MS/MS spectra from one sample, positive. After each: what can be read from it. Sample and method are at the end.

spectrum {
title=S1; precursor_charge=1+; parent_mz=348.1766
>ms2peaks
<189.087, 100> [C7H13N2O4+]
<217.082, 88> [C8H13N2O5+]
<171.077, 73> [C7H11N2O3+]
<132.102, 54> [C6H14NO2+]
<247.129, 40> [C10H19N2O5+]
<136.062, 36>
<201.123, 27> [C9H17N2O3+]
<257.150, 23> [C12H21N2O4+ (loss of C2H5NO3)]
<199.072, 19> [C8H11N2O4+]
<251.100, 19>
}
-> Likely formula C14H25N3O7 ([M+H]+, ion C14H26N3O7+). Elutes at 1.0 min.

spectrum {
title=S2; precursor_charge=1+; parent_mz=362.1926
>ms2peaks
<203.103, 100> [C8H15N2O4+]
<231.098, 69> [C9H15N2O5+]
<187.144, 25> [C9H19N2O2+]
<243.134, 19> [C11H19N2O4+]
<185.092, 18> [C8H13N2O3+]
<140.071, 18> [C7H10NO2+]
<168.066, 17> [C8H10NO3+]
<132.102, 17> [C6H14NO2+]
<215.139, 15> [C10H19N2O3+]
<201.124, 13> [C9H17N2O3+]
}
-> Likely formula C15H27N3O7 ([M+H]+, ion C15H28N3O7+). Elutes at 1.0 min.

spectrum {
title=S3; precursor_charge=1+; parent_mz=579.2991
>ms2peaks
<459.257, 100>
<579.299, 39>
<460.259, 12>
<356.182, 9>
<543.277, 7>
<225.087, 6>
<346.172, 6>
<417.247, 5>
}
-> No annotation. Elutes at 1.0 min.

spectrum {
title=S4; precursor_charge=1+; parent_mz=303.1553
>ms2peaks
<128.107, 100> [C7H14NO+]
<158.118, 32> [C8H16NO2+]
<158.081, 26> [C7H12NO3+]
<245.129, 13>
<303.156, 13> [C13H23N2O6+ (precursor)]
<186.076, 10> [C8H12NO4+]
<171.077, 8> [C7H11N2O3+]
<132.102, 7> [C6H14NO2+]
<129.102, 7>
<190.071, 7> [C7H12NO5+]
}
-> Ion formula C13H23N2O6+; adduct and structure open. Elutes at 1.1 min.

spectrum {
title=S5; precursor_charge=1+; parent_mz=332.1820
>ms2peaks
<173.092, 100> [C7H13N2O3+]
<187.108, 97> [C8H15N2O3+]
<201.087, 55> [C8H13N2O4+]
<129.102, 37>
<155.082, 35> [C7H11N2O2+]
<132.102, 33> [C6H14NO2+]
<215.139, 29> [C10H19N2O3+]
<187.144, 29> [C9H19N2O2+]
<268.892, 27>
<219.135, 21> [C9H19N2O4+]
}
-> Likely formula C14H25N3O6 ([M+H]+, ion C14H26N3O6+). Elutes at 1.1 min.

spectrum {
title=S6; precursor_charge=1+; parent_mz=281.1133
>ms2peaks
<166.086, 100> [C9H12NO2+]
<120.081, 71>
<235.108, 44> [C12H15N2O3+ (loss of CH2O2)]
<200.071, 38> [C12H10NO2+ (loss of CH7NO3)]
<246.076, 29> [C13H12NO4+ (loss of H2O + NH3)]
<175.087, 25> [C10H11N2O+]
<221.092, 24> [C11H13N2O3+ (loss of C2H4O2)]
<132.102, 21>
<148.061, 9>
<217.098, 9> [C12H13N2O2+ (loss of CH2O2 + H2O)]
}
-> Tentative: Asp-Phe (C13H16N2O5, [M+H]+), O=C(O)C(Cc1ccccc1)N=C(O)C(N)CC(=O)O, or a close isomer. Elutes at 1.1 min.

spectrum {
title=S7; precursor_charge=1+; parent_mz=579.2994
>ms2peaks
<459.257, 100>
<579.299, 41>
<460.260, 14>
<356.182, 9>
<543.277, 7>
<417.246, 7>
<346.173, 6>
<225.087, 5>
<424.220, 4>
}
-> Not annotated. Elutes at 1.1 min.

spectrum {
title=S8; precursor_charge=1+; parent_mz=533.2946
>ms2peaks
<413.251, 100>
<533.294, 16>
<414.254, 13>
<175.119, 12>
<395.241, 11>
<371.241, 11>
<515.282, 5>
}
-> Unknown. Elutes at 1.1 min.

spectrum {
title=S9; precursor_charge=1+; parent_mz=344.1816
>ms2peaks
<227.103, 100> [C10H15N2O4+]
<199.108, 91> [C9H15N2O3+]
<169.134, 59> [C9H17N2O+]
<229.119, 46> [C10H17N2O4+]
<344.179, 38> [C15H26N3O6+ (precursor)]
<211.108, 35> [C10H15N2O3+]
<155.082, 34> [C7H11N2O2+]
<197.129, 32> [C10H17N2O2+]
<247.129, 26> [C10H19N2O5+ (loss of C5H7NO)]
<127.087, 25> [C6H11N2O+]
}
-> Ion formula C15H26N3O6+; adduct and structure open. Elutes at 1.2 min.

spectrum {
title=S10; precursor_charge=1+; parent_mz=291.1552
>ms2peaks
<132.066, 100> [C5H10NO3+]
<245.150, 97> [C11H21N2O4+ (loss of CH2O2)]
<132.102, 73> [C6H14NO2+]
<144.102, 45> [C7H14NO2+]
<291.155, 27> [C12H23N2O6+ (precursor)]
<199.144, 23> [C10H19N2O2+ (loss of C2H4O4)]
<244.118, 20> [C11H18NO5+ (loss of CH5NO)]
<273.145, 11> [C12H21N2O5+ (loss of H2O)]
<227.139, 11> [C11H19N2O3+ (loss of CH2O2 + H2O)]
<227.939, 10>
}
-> Likely formula C12H22N2O6 ([M+H]+, ion C12H23N2O6+). Elutes at 1.2 min.

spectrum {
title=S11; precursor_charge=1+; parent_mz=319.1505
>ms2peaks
<132.102, 100> [C6H14NO2+]
<142.050, 58> [C6H8NO3+]
<158.097, 48> [C11H12N+]
<244.118, 47> [C11H18NO5+ (loss of C2H5NO2)]
<198.113, 42> [C10H16NO3+]
<173.129, 16> [C8H17N2O2+]
<319.150, 13> [C13H23N2O7+ (precursor)]
<159.100, 12>
<114.055, 11> [C5H8NO2+]
<201.102, 11> [C12H13N2O+]
}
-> Likely formula C13H22N2O7 ([M+H]+, ion C13H23N2O7+). Elutes at 1.2 min.

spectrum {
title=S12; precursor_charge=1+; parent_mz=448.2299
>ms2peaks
<412.208, 100> [C19H30N3O7+ (loss of 2 H2O)]
<364.187, 51> [C18H26N3O5+ (loss of CH8O4)]
<394.198, 24> [C19H28N3O6+ (loss of 3 H2O)]
<413.212, 17>
<232.118, 11> [C10H18NO5+]
<376.187, 7> [C19H26N3O5+ (loss of H8O4)]
<309.181, 7> [C16H25N2O4+]
<430.219, 7> [C19H32N3O8+ (loss of H2O)]
<365.191, 6>
<286.176, 6> [C13H24N3O4+]
}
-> Likely formula C19H33N3O9 ([M+H]+, ion C19H34N3O9+). Elutes at 1.3 min.

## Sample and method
Species: Rhodococcus sp. OK519
Instrument: Q Exactive
Medium: R2A
Method: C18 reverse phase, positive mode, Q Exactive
Strain: Rhodococcus sp. OK519
Material: culture supernatant
Extract: methanol-water (1:1)
Dataset: Populus trees 153 microbial isolates
Keywords: Populus tree, Plant-microbiome
